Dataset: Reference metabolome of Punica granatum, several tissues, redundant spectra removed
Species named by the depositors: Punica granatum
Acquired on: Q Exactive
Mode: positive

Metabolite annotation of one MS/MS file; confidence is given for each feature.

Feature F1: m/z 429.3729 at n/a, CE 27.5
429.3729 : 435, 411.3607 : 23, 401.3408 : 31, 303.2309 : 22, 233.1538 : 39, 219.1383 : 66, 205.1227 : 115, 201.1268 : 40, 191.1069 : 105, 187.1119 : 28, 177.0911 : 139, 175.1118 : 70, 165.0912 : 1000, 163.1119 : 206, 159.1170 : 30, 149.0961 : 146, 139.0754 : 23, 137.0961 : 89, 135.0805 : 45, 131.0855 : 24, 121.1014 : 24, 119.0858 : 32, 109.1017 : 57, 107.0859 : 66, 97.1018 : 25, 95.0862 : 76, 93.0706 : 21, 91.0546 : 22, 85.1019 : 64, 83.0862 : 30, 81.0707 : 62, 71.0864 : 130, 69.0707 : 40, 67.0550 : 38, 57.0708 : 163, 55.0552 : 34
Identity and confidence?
The ion is C29H49O2+. Class: Prenol lipids.
Peak assignments: 429.3729 C29H49O2+ (precursor); 219.1383 C14H19O2+; 205.1227 C13H17O2+; 201.1268 C14H17O+; 191.1069 C12H15O2+; 177.0911 C11H13O2+; 175.1118 C12H15O+; 165.0912 C10H13O2+; 163.1119 C11H15O+; 149.0961 C10H13O+; 137.0961 C9H13O+; 135.0805 C9H11O+; 109.1017 C8H13+; 107.0859 C8H11+; 95.0862 C7H11+; 85.1019 C6H13+; 81.0707 C6H9+; 71.0864 C5H11+; 69.0707 C5H9+; 57.0708 C4H9+
Possible structures (probability): Cc1c(C)c2c(c(C)c1O)C=CC(C)(CCCC(C)CCCC(C)CCCC(C)C)O2 as [M+H]+ 0.12; Tocopherylquinone, CC1=C(C)C(=O)C(CCC(C)(O)CCCC(C)CCCC(C)CCCC(C)C)=C(C)C1=O as [M+H-H2O]+ 0.09; Cc1c(C)c2c(c(C)c1O)CCC(C)(CCCC(C)CCCC(C)CCCC(C)(C)O)O2 as [M+H-H2O]+ 0.04; 13-hydroxy-alpha-tocopherol, Cc1c(C)c2c(c(C)c1O)CCC(C)(CCCC(C)CCCC(C)CCCC(C)CO)O2 as [M+H-H2O]+ 0.03; other 0.72

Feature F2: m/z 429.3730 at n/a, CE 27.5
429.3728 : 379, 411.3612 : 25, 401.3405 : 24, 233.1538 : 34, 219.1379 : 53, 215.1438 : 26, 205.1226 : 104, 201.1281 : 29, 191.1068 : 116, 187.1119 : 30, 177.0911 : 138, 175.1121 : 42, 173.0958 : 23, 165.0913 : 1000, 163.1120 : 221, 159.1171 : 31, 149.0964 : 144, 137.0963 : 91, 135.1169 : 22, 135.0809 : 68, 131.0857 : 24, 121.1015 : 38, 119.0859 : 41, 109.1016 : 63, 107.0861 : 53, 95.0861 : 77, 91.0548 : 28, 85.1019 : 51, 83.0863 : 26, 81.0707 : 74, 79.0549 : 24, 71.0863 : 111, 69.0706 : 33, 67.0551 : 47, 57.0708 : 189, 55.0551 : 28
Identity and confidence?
The ion is C29H49O2+. Class: Prenol lipids.
Peak assignments: 429.3728 C29H49O2+ (precursor); 219.1379 C14H19O2+; 205.1226 C13H17O2+; 191.1068 C12H15O2+; 177.0911 C11H13O2+; 175.1121 C12H15O+; 165.0913 C10H13O2+; 163.1120 C11H15O+; 149.0964 C10H13O+; 137.0963 C9H13O+; 135.0809 C9H11O+; 119.0859 C9H11+; 109.1016 C8H13+; 107.0861 C8H11+; 95.0861 C7H11+; 85.1019 C6H13+; 81.0707 C6H9+; 71.0863 C5H11+; 67.0551 C5H7+; 57.0708 C4H9+
Possible structures (probability): Cc1c(C)c2c(c(C)c1O)C=CC(C)(CCCC(C)CCCC(C)CCCC(C)C)O2 as [M+H]+ 0.12; Tocopherylquinone, CC1=C(C)C(=O)C(CCC(C)(O)CCCC(C)CCCC(C)CCCC(C)C)=C(C)C1=O as [M+H-H2O]+ 0.09; Cc1c(C)c2c(c(C)c1O)CCC(C)(CCCC(C)CCCC(C)CCCC(C)(C)O)O2 as [M+H-H2O]+ 0.04; 13-hydroxy-alpha-tocopherol, Cc1c(C)c2c(c(C)c1O)CCC(C)(CCCC(C)CCCC(C)CCCC(C)CO)O2 as [M+H-H2O]+ 0.03; other 0.72

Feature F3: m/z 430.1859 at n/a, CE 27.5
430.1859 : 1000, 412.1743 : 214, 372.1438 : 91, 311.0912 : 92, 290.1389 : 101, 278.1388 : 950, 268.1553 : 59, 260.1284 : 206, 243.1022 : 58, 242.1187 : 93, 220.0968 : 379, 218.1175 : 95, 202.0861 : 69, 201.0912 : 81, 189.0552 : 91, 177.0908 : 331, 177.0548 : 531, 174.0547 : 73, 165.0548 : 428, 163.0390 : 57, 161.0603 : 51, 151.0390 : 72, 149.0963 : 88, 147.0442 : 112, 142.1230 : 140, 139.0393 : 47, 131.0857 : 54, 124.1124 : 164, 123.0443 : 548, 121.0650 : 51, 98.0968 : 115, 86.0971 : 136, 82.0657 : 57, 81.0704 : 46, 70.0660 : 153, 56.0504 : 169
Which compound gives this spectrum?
The ion is C23H28NO7+.
Peak assignments: 430.1859 C23H28NO7+ (precursor); 372.1438 C20H22NO6+ (C3H6O lost); 311.0912 C18H15O5+; 290.1389 C16H20NO4+; 278.1388 C15H20NO4+; 268.1553 C14H22NO4+; 260.1284 C15H18NO3+; 243.1022 C15H15O3+; 242.1187 C15H16NO2+; 220.0968 C12H14NO3+; 218.1175 C13H16NO2+; 202.0861 C12H12NO2+; 201.0912 C13H13O2+; 189.0552 C11H9O3+; 177.0908 C11H13O2+; 177.0548 C10H9O3+; 174.0547 C10H8NO2+; 165.0548 C9H9O3+; 163.0390 C9H7O3+; 161.0603 C10H9O2+; 151.0390 C8H7O3+; 149.0963 C10H13O+; 147.0442 C9H7O2+; 142.1230 C8H16NO+; 139.0393 C7H7O3+; 131.0857 C10H11+; 124.1124 C8H14N+; 123.0443 C7H7O2+; 121.0650 C8H9O+; 98.0968 C6H12N+; 86.0971 C5H12N+; 82.0657 C5H8N+; 81.0704 C6H9+; 70.0660 C4H8N+; 56.0504 C3H6N+
